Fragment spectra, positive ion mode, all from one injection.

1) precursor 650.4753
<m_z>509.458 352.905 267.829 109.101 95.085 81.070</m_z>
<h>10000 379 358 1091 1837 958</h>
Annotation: [M+H]+ of PE 29:0, C34H68NO8P (rule-based lipid annotation). RT 537 s.
Peak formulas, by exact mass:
- 81.070: C6H9+
- 95.085: C7H11+
- 109.101: C8H13+

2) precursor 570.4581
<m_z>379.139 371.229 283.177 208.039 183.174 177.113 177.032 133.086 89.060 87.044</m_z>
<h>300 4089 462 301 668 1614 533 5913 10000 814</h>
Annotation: Likely formula C29H60O9 ([M+NH4]+, ion C29H64NO9+). RT 539 s.
Peak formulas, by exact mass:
- 87.044: C4H7O2+
- 89.060: C4H9O2+
- 133.086: C6H13O3+
- 177.113: C8H17O4+
- 183.174: C12H23O+
Candidates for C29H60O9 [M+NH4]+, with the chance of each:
- 0.26 CCCCCCCCCCCC(C)OCCOCCOCCOCCOCCOCCOCCOCCO
- 0.14 CCCCCCCCCCCCCOCCOCCOCCOCCOCCOCCOCCOCCO
- 0.04 CCCCCCCCCCC(CC)OCCOCCOCCOCCOCCOCCOCCOCCO (in silico)
- 0.03 CCCCCCC(CCCCCC)OCCOCCOCCOCCOCCOCCOCCOCCO (in silico)
- 0.53 other

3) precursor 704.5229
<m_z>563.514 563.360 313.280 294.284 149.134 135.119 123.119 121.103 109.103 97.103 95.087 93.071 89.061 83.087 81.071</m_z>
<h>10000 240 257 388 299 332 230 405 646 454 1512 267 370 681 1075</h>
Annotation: Ion formula C38H75NO8P+; adduct and structure open. Class: Glycerophospholipids. RT 526 s.
Peak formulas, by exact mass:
- 563.514: C33H72O4P+ (loss of C5H3NO4)

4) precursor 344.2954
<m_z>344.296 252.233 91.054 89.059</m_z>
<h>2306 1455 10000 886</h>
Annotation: Ion formula C23H38NO+; adduct and structure open. RT 513 s.
Peak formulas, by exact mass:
- 91.054: C7H7+
- 344.296: C23H38NO+ (precursor)

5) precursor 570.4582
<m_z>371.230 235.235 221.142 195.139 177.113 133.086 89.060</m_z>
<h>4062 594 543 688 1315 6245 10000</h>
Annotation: Likely formula C29H60O9 ([M+NH4]+, ion C29H64NO9+). RT 524 s.
Peak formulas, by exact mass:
- 89.060: C4H9O2+
- 133.086: C6H13O3+
- 177.113: C8H17O4+
- 195.139: C12H19O2+
Candidates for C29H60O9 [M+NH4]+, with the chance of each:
- 0.26 CCCCCCCCCCCC(C)OCCOCCOCCOCCOCCOCCOCCOCCO
- 0.14 CCCCCCCCCCCCCOCCOCCOCCOCCOCCOCCOCCOCCO
- 0.04 CCCCCCCCCCC(CC)OCCOCCOCCOCCOCCOCCOCCOCCO (in silico)
- 0.03 CCCCCCC(CCCCCC)OCCOCCOCCOCCOCCOCCOCCOCCO (in silico)
- 0.53 other

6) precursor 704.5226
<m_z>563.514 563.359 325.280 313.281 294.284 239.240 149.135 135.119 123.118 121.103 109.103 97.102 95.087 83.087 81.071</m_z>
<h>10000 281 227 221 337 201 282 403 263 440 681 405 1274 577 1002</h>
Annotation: Ion formula C38H75NO8P+; adduct and structure open. Class: Glycerophospholipids. RT 514 s.
Peak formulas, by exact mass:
- 563.514: C33H72O4P+ (loss of C5H3NO4)

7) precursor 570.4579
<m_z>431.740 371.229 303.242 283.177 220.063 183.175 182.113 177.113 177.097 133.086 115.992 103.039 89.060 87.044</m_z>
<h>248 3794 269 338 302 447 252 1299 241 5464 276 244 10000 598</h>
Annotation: Likely formula C29H60O9 ([M+NH4]+, ion C29H64NO9+). RT 545 s.
Peak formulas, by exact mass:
- 87.044: C4H7O2+
- 89.060: C4H9O2+
- 133.086: C6H13O3+
- 177.113: C8H17O4+
- 183.175: C12H23O+
Candidates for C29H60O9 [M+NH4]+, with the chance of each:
- 0.26 CCCCCCCCCCCC(C)OCCOCCOCCOCCOCCOCCOCCOCCO
- 0.14 CCCCCCCCCCCCCOCCOCCOCCOCCOCCOCCOCCOCCO
- 0.04 CCCCCCCCCCC(CC)OCCOCCOCCOCCOCCOCCOCCOCCO (in silico)
- 0.03 CCCCCCC(CCCCCC)OCCOCCOCCOCCOCCOCCOCCOCCO (in silico)
- 0.53 other

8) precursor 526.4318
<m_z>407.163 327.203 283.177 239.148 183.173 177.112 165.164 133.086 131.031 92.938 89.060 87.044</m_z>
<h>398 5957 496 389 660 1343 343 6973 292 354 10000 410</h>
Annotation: Likely formula C27H56O8 ([M+NH4]+, ion C27H60NO8+). Class: Organooxygen compounds. RT 538 s.
Peak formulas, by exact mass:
- 87.044: C4H7O2+
- 183.173: C12H23O+
Candidates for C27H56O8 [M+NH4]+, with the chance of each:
- 0.19 CCCCCCCCCCCCCOCCOCCOCCOCCOCCOCCOCCO
- 0.10 CCCCCCCCCCCC(C)OCCOCCOCCOCCOCCOCCOCCO (in silico)
- 0.71 other

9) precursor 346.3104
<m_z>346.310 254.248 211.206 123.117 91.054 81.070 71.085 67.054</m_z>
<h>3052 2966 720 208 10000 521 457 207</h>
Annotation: Likely formula C23H40NO ([M]+, ion C23H40NO+). Class: Benzene and substituted derivatives. RT 538 s.
Peak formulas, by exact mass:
- 71.085: C5H11+
- 81.070: C6H9+
- 91.054: C7H7+
- 211.206: C14H27O+ (loss of C9H13N)
- 254.248: C16H32NO+ (loss of C7H8)
- 346.310: C23H40NO+ (precursor)
Candidates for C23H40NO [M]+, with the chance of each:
- 0.06 CC(=O)CCCCCCCCCCCC[N+](C)(C)Cc1ccccc1
- 0.04 CCCCCCCCCCCC(=O)CC[N+](C)(C)Cc1ccccc1 (in silico)
- 0.03 CCCCCCCCC(=O)CCCCC[N+](C)(C)Cc1ccccc1 (in silico)
- 0.87 other

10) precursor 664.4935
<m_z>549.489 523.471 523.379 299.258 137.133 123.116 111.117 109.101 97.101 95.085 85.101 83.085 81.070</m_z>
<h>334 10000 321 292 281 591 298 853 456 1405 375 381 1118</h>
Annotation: phosphatidylethanolamine; PE 30:0; C35H70NO8P; [M+H]+. RT 540 s.
Peak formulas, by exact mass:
- 81.070: C6H9+
- 95.085: C7H11+
- 97.101: C7H13+
- 109.101: C8H13+
- 123.116: C9H15+
- 523.471: C33H63O4+ (loss of C2H8NO4P)

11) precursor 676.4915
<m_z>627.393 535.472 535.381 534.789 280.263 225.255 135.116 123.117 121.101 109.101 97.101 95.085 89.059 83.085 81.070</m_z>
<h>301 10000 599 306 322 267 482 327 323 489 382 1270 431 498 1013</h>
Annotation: PE 31:1, C36H70NO8P, [M+H]+; phosphatidylethanolamine by its class-specific fragments. RT 523 s.
Peak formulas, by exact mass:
- 81.070: C6H9+
- 83.085: C6H11+
- 95.085: C7H11+
- 109.101: C8H13+
- 135.116: C10H15+
- 535.472: C34H63O4+ (loss of C2H8NO4P)

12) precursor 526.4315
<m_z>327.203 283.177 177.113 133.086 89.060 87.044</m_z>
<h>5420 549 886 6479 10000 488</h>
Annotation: Likely formula C27H56O8 ([M+NH4]+, ion C27H60NO8+). Class: Organooxygen compounds. RT 534 s.
Peak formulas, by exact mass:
- 87.044: C4H7O2+
Candidates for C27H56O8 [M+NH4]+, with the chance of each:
- 0.19 CCCCCCCCCCCCCOCCOCCOCCOCCOCCOCCOCCO
- 0.10 CCCCCCCCCCCC(C)OCCOCCOCCOCCOCCOCCOCCO (in silico)
- 0.71 other

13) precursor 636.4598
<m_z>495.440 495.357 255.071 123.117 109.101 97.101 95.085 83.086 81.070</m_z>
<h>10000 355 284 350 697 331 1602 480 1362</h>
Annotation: Lipid: PE 28:0 (C33H66NO8P, [M+H]+). RT 546 s.
Peak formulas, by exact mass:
- 81.070: C6H9+
- 83.086: C6H11+
- 95.085: C7H11+
- 109.101: C8H13+
- 495.440: C31H59O4+ (loss of C2H8NO4P)

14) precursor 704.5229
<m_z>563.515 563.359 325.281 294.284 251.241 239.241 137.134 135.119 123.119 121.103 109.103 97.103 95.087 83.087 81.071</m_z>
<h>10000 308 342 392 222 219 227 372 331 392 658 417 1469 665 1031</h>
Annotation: Ion formula C38H75NO8P+; adduct and structure open. RT 518 s.
Peak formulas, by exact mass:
- 563.515: C33H72O4P+ (loss of C5H3NO4)

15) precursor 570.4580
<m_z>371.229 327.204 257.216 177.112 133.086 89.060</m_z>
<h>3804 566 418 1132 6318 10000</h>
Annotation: Likely formula C29H60O9 ([M+NH4]+, ion C29H64NO9+). RT 530 s.
Peak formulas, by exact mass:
- 89.060: C4H9O2+
- 133.086: C6H13O3+
- 177.112: C8H17O4+
Candidates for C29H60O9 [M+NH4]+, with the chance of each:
- 0.26 CCCCCCCCCCCC(C)OCCOCCOCCOCCOCCOCCOCCOCCO
- 0.14 CCCCCCCCCCCCCOCCOCCOCCOCCOCCOCCOCCOCCO
- 0.04 CCCCCCCCCCC(CC)OCCOCCOCCOCCOCCOCCOCCOCCO (in silico)
- 0.03 CCCCCCC(CCCCCC)OCCOCCOCCOCCOCCOCCOCCOCCO (in silico)
- 0.53 other

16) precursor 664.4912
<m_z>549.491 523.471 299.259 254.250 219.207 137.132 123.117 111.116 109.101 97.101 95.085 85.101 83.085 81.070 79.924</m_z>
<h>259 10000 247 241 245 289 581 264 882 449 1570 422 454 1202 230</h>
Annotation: Lipid: PE 30:0 (C35H70NO8P, [M+H]+). RT 510 s.
Peak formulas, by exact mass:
- 81.070: C6H9+
- 83.085: C6H11+
- 85.101: C6H13+
- 95.085: C7H11+
- 97.101: C7H13+
- 109.101: C8H13+
- 123.117: C9H15+
- 523.471: C33H63O4+ (loss of C2H8NO4P)

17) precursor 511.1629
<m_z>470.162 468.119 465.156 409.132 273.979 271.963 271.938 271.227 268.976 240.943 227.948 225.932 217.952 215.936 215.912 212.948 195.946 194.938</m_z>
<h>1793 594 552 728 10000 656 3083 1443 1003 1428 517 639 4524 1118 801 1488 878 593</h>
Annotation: No confident match or formula. RT 546 s.

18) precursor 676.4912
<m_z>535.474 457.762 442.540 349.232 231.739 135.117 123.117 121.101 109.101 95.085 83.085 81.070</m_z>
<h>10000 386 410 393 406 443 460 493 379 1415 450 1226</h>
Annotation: Fragments are those of a phosphatidylethanolamine. Mass fits PE 31:1, C36H70NO8P, as [M+H]+. RT 510 s.
Peak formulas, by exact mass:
- 81.070: C6H9+
- 83.085: C6H11+
- 95.085: C7H11+
- 121.101: C9H13+
- 123.117: C9H15+
- 135.117: C10H15+

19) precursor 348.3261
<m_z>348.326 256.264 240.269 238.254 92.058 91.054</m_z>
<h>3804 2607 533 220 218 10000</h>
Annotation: Ion formula C23H42NO+; adduct and structure open. Class: Benzene and substituted derivatives. RT 508 s.
Peak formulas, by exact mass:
- 91.054: C7H7+
- 240.269: C16H34N+ (loss of C7H8O)
- 256.264: C16H34NO+ (loss of C7H8)
- 348.326: C23H42NO+ (precursor)

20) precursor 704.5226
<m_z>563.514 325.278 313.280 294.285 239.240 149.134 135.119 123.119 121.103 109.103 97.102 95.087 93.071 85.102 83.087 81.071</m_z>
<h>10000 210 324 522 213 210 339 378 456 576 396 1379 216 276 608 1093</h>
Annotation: Ion formula C38H75NO8P+; adduct and structure open. Class: Glycerophospholipids. RT 509 s.
Peak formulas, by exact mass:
- 563.514: C33H72O4P+ (loss of C5H3NO4)

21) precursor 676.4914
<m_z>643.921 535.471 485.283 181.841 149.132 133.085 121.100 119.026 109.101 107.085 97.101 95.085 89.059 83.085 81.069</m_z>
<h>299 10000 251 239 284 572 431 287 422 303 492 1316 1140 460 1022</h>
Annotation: Fragments are those of a phosphatidylethanolamine. Mass fits PE 31:1, C36H70NO8P, as [M+H]+. RT 536 s.
Peak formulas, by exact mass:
- 81.069: C6H9+
- 83.085: C6H11+
- 95.085: C7H11+
- 97.101: C7H13+
- 109.101: C8H13+
- 121.100: C9H13+
- 535.471: C34H63O4+ (loss of C2H8NO4P)

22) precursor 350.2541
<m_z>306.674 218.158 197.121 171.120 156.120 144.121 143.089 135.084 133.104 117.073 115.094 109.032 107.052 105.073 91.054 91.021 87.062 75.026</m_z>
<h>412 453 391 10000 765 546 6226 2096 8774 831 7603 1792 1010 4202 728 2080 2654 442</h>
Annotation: Unknown. RT 534 s.

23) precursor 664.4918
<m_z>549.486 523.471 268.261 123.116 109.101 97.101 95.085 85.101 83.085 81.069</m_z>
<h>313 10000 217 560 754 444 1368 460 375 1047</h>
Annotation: Fragments are those of a phosphatidylethanolamine. Mass fits PE 30:0, C35H70NO8P, as [M+H]+. RT 527 s.
Peak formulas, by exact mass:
- 81.069: C6H9+
- 85.101: C6H13+
- 95.085: C7H11+
- 97.101: C7H13+
- 109.101: C8H13+
- 123.116: C9H15+
- 523.471: C33H63O4+ (loss of C2H8NO4P)

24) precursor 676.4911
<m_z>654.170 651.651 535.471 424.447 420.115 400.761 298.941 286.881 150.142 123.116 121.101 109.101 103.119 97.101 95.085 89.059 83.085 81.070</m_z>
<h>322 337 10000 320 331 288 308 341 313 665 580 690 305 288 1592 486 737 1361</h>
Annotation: [M+H]+ of PE 31:1, C36H70NO8P (rule-based lipid annotation). Only the total of carbons and double bonds is known. RT 519 s.
Peak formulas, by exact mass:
- 81.070: C6H9+
- 83.085: C6H11+
- 95.085: C7H11+
- 109.101: C8H13+
- 121.101: C9H13+
- 123.116: C9H15+
- 535.471: C34H63O4+ (loss of C2H8NO4P)

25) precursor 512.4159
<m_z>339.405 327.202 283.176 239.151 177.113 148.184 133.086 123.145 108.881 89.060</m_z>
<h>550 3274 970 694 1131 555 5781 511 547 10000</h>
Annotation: Likely formula C26H54O8 ([M+NH4]+, ion C26H58NO8+). RT 538 s.
Peak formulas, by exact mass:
- 89.060: C4H9O2+
- 133.086: C6H13O3+
- 177.113: C8H17O4+
- 283.176: C12H27O7+
- 327.202: C14H31O8+ (loss of C12H27N)
Candidates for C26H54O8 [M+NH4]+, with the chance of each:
- 0.30 Dodecylheptaglycol, CCCCCCCCCCCCOCCOCCOCCOCCOCCOCCOCCO
- 0.05 CCCCCCCCCCC(C)OCCOCCOCCOCCOCCOCCOCCO (in silico)
- 0.65 other

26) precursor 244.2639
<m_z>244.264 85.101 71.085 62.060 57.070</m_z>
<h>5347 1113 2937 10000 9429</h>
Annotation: Likely formula C15H33NO ([M+H]+, ion C15H34NO+). RT 518 s.
Peak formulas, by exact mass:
- 57.070: C4H9+ (loss of C11H25NO)
- 62.060: C2H8NO+ (loss of C13H26)
- 71.085: C5H11+ (loss of C10H23NO)
- 85.101: C6H13+ (loss of C9H21NO)
- 244.264: C15H34NO+ (precursor)
Candidates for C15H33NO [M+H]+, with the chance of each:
- 0.16 2-(tridecan-2-ylamino)ethanol, CCCCCCCCCCCC(C)NCCO
- 0.84 other

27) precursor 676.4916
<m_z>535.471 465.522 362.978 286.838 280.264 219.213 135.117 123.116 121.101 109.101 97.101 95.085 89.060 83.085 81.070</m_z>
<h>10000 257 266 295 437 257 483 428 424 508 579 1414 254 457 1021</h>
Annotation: [M+H]+ of PE 31:1, C36H70NO8P (rule-based lipid annotation). RT 532 s.
Peak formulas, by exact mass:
- 81.070: C6H9+
- 83.085: C6H11+
- 95.085: C7H11+
- 97.101: C7H13+
- 109.101: C8H13+
- 121.101: C9H13+
- 123.116: C9H15+
- 135.117: C10H15+
- 280.264: C18H34NO+
- 535.471: C34H63O4+ (loss of C2H8NO4P)

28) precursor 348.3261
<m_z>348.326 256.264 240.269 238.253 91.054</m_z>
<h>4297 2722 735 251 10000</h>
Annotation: Ion formula C23H42NO+; adduct and structure open. RT 514 s.
Peak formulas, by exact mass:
- 91.054: C7H7+
- 240.269: C16H34N+ (loss of C7H8O)
- 256.264: C16H34NO+ (loss of C7H8)
- 348.326: C23H42NO+ (precursor)

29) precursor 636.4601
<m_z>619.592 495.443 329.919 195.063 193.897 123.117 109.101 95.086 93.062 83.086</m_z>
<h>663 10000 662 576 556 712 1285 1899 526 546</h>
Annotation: Fragments are those of a phosphatidylethanolamine. Mass fits PE 28:0, C33H66NO8P, as [M+H]+. RT 517 s.
Peak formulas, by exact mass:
- 83.086: C6H11+
- 95.086: C7H11+
- 109.101: C8H13+
- 123.117: C9H15+

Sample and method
Sample origin: Escherichia coli
Instrument: Orbitrap ID-X
Medium: M20
Method: Orbitrap ID-X LC-MS/MS
Extract: methanol pellet extraction
Project: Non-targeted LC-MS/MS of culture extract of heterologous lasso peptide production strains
Tags: Lasso Peptides, Heterologous Production, Natural Products
